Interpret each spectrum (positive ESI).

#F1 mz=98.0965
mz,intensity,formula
42.034,100,C2H4N+ (loss of C4H8)
42.059,2,
44.050,14,C2H6N+ (loss of C4H6)
55.055,11,C4H7+ (loss of C2H5N)
56.050,36,C3H6N+ (loss of C3H6)
68.050,99,C4H6N+ (loss of C2H6)
70.064,34,C4H8N+ (loss of C2H4)
71.060,22,
71.073,19,
80.050,4,
82.065,13,C5H8N+ (loss of CH4)
83.073,41,
98.096,52,C6H12N+ precursor
Composition C6H12N+; not identified further. (p = 1.00). Eluted at 11.8 min.
Possible structures for C6H12N [M]+ (probability): 1-methyl-1-azoniabicyclo[3.1.0]hexane, C[N+]12CCCC1C2, p=0.18; 5,5-dimethyl-5-azoniabicyclo[2.1.0]pentane, C[N+]1(C)C2CCC21, p=0.13; cyclobutylidene(dimethyl)azanium, C[N+](C)=C1CCC1, p=0.04; other, p=0.65

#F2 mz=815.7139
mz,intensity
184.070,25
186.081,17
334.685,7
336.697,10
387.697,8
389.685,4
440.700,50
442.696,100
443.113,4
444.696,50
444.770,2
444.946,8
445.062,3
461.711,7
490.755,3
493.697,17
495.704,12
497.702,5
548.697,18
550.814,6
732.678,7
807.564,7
Not annotated. Eluted at 11.2 min.

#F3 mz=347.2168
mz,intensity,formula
60.081,8,C3H10N+
85.028,18,C4H5O2+
145.049,12,C6H9O4+
204.122,100,C9H18NO4+
205.126,2,
Composition C16H31N2O6+; not identified further. (p = 0.98). Eluted at 12.1 min.

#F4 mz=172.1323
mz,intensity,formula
55.056,12,
57.035,14,C3H5O+
57.063,1,
58.066,24,C3H8N+
69.034,5,C4H5O+
83.073,4,
84.080,7,C5H10N+ (loss of C4H8O2)
84.099,1,
95.081,1,
98.096,6,C6H12N+ (loss of C3H6O2)
114.089,6,
155.020,3,
172.133,100,C9H18NO2+ precursor
Composition C9H18NO2+; not identified further. (p = 0.99). Eluted at 11.8 min.

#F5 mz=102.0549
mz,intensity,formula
41.027,5,
42.035,9,C2H4N+ (loss of C2H4O2)
43.041,8,
44.050,47,C2H6N+ (loss of C2H2O2)
46.067,54,
56.050,100,C3H6N+ (loss of CH2O2)
57.059,12,
58.066,80,C3H8N+ (loss of CO2)
74.061,31,C3H8NO+ (loss of CO)
84.042,5,
102.054,44,C4H8NO2+ precursor
Likely formula C4H7NO2 ([M+H]+, ion C4H8NO2+). (p = 0.93). Eluted at 11.6 min.
Possible structures for C4H7NO2 [M+H]+ (probability): 3-(dimethylamino)oxiran-2-one, CN(C)C1OC1=O, p=0.10; 1-methylaziridine-2-carboxylic acid, CN1CC1C(=O)O, p=0.07; other, p=0.83

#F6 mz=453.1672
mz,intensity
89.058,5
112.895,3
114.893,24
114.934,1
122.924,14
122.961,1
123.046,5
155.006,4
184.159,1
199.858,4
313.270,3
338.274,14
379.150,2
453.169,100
Unassigned. Eluted at 10.6 min.

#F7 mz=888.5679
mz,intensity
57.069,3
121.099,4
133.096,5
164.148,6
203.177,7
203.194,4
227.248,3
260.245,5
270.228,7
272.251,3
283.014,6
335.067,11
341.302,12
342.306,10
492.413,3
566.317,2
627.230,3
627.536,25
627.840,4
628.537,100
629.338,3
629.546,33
Unknown. Eluted at 11.6 min.

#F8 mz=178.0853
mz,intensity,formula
58.065,10,C3H8N+
58.081,2,
77.037,2,C6H5+
94.064,2,C6H8N+ (loss of C4H4O2)
104.049,1,C7H6N+ (loss of C3H6O2)
106.065,4,C7H8N+ (loss of C3H4O2)
132.044,19,C8H6NO+ (loss of C2H6O)
132.078,4,
133.089,5,
134.094,3,
150.008,4,
150.052,4,
150.088,3,
178.085,100,C10H12NO2+ precursor
Likely formula C10H11NO2 ([M+H]+, ion C10H12NO2+). (p = 0.93). Eluted at 12.0 min.
Possible structures for C10H11NO2 [M+H]+ (probability): ethyl (E)-3-pyridin-3-ylprop-2-enoate, CCOC(=O)C=Cc1cccnc1, p=0.08; 1,2,3,4-tetrahydroquinoline-6-carboxylic acid, O=C(O)c1ccc2c(c1)CCCN2, p=0.04; other, p=0.88

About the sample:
Species: Homo sapiens
Mass spectrometer: 6545 Q-TOF LC/MS
Study: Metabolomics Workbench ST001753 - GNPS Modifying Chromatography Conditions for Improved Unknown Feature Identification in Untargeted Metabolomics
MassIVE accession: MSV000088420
